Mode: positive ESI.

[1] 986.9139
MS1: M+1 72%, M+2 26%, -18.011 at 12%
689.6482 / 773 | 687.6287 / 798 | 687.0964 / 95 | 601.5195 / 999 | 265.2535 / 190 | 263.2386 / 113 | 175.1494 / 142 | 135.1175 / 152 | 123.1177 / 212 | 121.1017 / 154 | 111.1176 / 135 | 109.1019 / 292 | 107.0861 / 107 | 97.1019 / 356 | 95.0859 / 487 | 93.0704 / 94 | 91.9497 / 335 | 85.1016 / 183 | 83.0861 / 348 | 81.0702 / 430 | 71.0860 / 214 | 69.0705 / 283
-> Lipid: TG 60:3 (C63H116O6, [M+NH4]+). Observed at 22.1 min. Collision energy 27.5.
Annotated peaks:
  689.6482 C45H85O4+
  687.6287 C45H83O4+
  601.5195 C39H69O4+
  265.2535 C18H33O+
  263.2386 C18H31O+
  175.1494 C13H19+
  135.1175 C10H15+
  123.1177 C9H15+
  121.1017 C9H13+
  111.1176 C8H15+
  109.1019 C8H13+
  107.0861 C8H11+
  97.1019 C7H13+
  95.0859 C7H11+
  93.0704 C7H9+
  85.1016 C6H13+
  83.0861 C6H11+
  81.0702 C6H9+
  71.0860 C5H11+
  69.0705 C5H9+

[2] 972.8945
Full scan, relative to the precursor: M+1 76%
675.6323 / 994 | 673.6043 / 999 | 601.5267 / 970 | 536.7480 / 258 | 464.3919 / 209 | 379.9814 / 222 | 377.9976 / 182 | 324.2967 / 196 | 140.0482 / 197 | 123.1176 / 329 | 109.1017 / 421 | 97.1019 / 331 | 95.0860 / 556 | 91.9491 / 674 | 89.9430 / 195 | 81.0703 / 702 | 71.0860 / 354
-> Ion formula C62H118NO6+; adduct and structure open. Class: Glycerolipids. Observed at 21.9 min. Collision energy 27.5.
Annotated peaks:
  675.6323 C44H83O4+
  464.3919 C32H50NO+
  123.1176 C9H15+
  109.1017 C8H13+
  97.1019 C7H13+
  95.0860 C7H11+
  81.0703 C6H9+
  71.0860 C5H11+

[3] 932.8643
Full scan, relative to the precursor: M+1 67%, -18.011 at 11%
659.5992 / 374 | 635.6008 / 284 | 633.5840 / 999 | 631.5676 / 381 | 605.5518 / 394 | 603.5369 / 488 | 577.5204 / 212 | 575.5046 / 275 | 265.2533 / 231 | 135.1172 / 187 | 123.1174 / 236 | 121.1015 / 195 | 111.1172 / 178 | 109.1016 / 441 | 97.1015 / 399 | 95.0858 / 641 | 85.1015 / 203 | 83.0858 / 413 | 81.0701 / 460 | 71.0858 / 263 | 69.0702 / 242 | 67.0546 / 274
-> triacylglycerol; TG 56:2; C59H110O6; [M+NH4]+. Observed at 21.7 min. Collision energy 27.5.
Annotated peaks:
  659.5992 C43H79O4+
  635.6008 C41H79O4+
  633.5840 C41H77O4+
  631.5676 C41H75O4+
  605.5518 C39H73O4+
  603.5369 C39H71O4+
  577.5204 C37H69O4+
  575.5046 C37H67O4+
  265.2533 C18H33O+
  135.1172 C10H15+
  123.1174 C9H15+
  121.1015 C9H13+
  111.1172 C8H15+
  109.1016 C8H13+
  97.1015 C7H13+
  95.0858 C7H11+
  85.1015 C6H13+
  83.0858 C6H11+
  81.0701 C6H9+
  71.0858 C5H11+
  69.0702 C5H9+
  67.0546 C5H7+

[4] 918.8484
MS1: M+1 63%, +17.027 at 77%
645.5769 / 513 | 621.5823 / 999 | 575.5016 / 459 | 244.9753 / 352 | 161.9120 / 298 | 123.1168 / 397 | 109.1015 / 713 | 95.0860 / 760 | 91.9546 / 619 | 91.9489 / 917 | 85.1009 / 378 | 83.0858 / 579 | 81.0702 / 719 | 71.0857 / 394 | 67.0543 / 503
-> triacylglycerol; TG 55:2; C58H108O6; [M+NH4]+. Observed at 21.7 min. Collision energy 27.5.
Annotated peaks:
  621.5823 C40H77O4+
  575.5016 C37H67O4+
  123.1168 C9H15+
  109.1015 C8H13+
  95.0860 C7H11+
  85.1009 C6H13+
  83.0858 C6H11+
  81.0702 C6H9+
  71.0857 C5H11+
  67.0543 C5H7+

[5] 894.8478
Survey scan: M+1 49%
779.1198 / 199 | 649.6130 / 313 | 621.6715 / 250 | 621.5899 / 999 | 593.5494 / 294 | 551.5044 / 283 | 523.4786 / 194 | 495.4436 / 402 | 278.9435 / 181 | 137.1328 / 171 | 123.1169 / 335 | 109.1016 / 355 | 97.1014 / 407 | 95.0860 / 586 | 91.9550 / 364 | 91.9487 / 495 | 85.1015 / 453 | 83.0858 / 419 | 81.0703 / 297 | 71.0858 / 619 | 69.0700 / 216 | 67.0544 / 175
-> [M+NH4]+ of TG 53:0, C56H108O6 (rule-based lipid annotation). Only the total of carbons and double bonds is known. Observed at 21.9 min. Collision energy 27.5.
Annotated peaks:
  649.6130 C42H81O4+
  593.5494 C38H73O4+
  551.5044 C35H67O4+
  495.4436 C31H59O4+
  137.1328 C10H17+
  123.1169 C9H15+
  109.1016 C8H13+
  97.1014 C7H13+
  95.0860 C7H11+
  85.1015 C6H13+
  83.0858 C6H11+
  81.0703 C6H9+
  71.0858 C5H11+
  69.0700 C5H9+
  67.0544 C5H7+

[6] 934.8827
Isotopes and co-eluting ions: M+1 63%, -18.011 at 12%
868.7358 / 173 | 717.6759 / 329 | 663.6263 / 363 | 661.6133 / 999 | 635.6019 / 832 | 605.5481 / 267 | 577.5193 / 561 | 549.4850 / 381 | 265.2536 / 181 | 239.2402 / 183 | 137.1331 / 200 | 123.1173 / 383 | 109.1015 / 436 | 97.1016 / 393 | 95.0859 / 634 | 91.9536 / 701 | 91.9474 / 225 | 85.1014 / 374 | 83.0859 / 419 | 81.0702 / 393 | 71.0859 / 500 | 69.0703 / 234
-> triacylglycerol; TG 56:1; C59H112O6; [M+NH4]+. Only the total of carbons and double bonds is known. Observed at 22.1 min. Collision energy 27.5.
Annotated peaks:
  717.6759 C47H89O4+
  663.6263 C43H83O4+
  661.6133 C43H81O4+
  635.6019 C41H79O4+
  605.5481 C39H73O4+
  577.5193 C37H69O4+
  265.2536 C18H33O+
  137.1331 C10H17+
  123.1173 C9H15+
  109.1015 C8H13+
  97.1016 C7H13+
  95.0859 C7H11+
  85.1014 C6H13+
  83.0859 C6H11+
  81.0702 C6H9+
  71.0859 C5H11+
  69.0703 C5H9+

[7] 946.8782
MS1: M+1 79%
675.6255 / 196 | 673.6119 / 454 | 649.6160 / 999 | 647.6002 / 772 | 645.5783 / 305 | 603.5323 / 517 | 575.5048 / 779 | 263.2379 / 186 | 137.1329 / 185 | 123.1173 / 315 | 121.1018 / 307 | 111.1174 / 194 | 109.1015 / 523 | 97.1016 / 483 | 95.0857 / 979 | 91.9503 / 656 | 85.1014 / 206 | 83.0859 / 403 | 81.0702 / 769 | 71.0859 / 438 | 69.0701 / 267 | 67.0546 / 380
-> Level 3: TG 57:2 | C60H112O6 | [M+NH4]+. Only the total of carbons and double bonds is known. Observed at 21.9 min. Collision energy 27.5.
Annotated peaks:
  675.6255 C44H83O4+
  673.6119 C44H81O4+
  649.6160 C42H81O4+
  647.6002 C42H79O4+
  603.5323 C39H71O4+
  575.5048 C37H67O4+
  263.2379 C18H31O+
  137.1329 C10H17+
  123.1173 C9H15+
  121.1018 C9H13+
  111.1174 C8H15+
  109.1015 C8H13+
  97.1016 C7H13+
  95.0857 C7H11+
  85.1014 C6H13+
  83.0859 C6H11+
  81.0702 C6H9+
  71.0859 C5H11+
  69.0701 C5H9+
  67.0546 C5H7+

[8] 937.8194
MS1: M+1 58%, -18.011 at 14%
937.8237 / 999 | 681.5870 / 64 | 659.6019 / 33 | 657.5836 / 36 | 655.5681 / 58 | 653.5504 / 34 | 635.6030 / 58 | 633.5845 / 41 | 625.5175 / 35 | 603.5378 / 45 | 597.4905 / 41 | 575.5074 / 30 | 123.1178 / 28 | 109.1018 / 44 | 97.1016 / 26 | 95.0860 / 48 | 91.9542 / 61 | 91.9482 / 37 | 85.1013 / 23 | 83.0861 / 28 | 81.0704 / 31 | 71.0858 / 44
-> C59H110NaO6+; most likely C59H110O6 as [M+Na]+. No structure assigned. Class: Glycerolipids. Observed at 21.8 min. Collision energy 27.5.
Annotated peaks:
  937.8237 C59H110NaO6+ (precursor)
  681.5870 C43H78NaO4+
  653.5504 C41H74NaO4+
  635.6030 C41H79O4+
  625.5175 C39H70NaO4+
  597.4905 C37H66NaO4+
  123.1178 C9H15+
  109.1018 C8H13+
  97.1016 C7H13+
  95.0860 C7H11+
  85.1013 C6H13+
  83.0861 C6H11+
  81.0704 C6H9+
  71.0858 C5H11+

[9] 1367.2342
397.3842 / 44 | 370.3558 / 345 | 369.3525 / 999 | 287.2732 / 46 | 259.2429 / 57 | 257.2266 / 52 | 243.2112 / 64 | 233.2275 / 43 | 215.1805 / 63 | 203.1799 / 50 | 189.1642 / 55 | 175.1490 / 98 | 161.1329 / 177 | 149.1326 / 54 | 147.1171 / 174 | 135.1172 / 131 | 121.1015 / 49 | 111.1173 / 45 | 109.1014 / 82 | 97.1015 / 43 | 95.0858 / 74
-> [2M+NH4]+ of CE 20:3, C47H78O2. Another ion of the same compound would help confirm this. Observed at 21.6 min. Collision energy 27.5.
Annotated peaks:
  397.3842 C29H49+
  369.3525 C27H45+
  287.2732 C21H35+
  259.2429 C19H31+
  257.2266 C19H29+
  243.2112 C18H27+
  233.2275 C17H29+
  215.1805 C16H23+
  203.1799 C15H23+
  189.1642 C14H21+
  175.1490 C13H19+
  161.1329 C12H17+
  149.1326 C11H17+
  147.1171 C11H15+
  135.1172 C10H15+
  121.1015 C9H13+
  111.1173 C8H15+
  109.1014 C8H13+
  97.1015 C7H13+
  95.0858 C7H11+

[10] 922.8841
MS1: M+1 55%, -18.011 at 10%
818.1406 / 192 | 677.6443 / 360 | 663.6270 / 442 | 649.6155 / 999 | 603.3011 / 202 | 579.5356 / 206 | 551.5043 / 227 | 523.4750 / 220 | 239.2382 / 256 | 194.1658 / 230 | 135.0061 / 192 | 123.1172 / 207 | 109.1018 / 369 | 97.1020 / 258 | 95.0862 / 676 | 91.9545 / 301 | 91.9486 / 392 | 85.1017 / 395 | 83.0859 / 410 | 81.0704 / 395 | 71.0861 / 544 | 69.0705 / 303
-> [M+NH4]+ of TG 55:0, C58H112O6 (rule-based lipid annotation). Only the total of carbons and double bonds is known. Observed at 22.1 min. Collision energy 27.5.
Annotated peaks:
  677.6443 C44H85O4+
  663.6270 C43H83O4+
  649.6155 C42H81O4+
  579.5356 C37H71O4+
  551.5043 C35H67O4+
  523.4750 C33H63O4+
  239.2382 C16H31O+
  123.1172 C9H15+
  109.1018 C8H13+
  97.1020 C7H13+
  95.0862 C7H11+
  85.1017 C6H13+
  83.0859 C6H11+
  81.0704 C6H9+
  71.0861 C5H11+
  69.0705 C5H9+

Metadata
Acquired on: Thermo Q Exactive Orbitrap
Run type: pooled QC
Sample: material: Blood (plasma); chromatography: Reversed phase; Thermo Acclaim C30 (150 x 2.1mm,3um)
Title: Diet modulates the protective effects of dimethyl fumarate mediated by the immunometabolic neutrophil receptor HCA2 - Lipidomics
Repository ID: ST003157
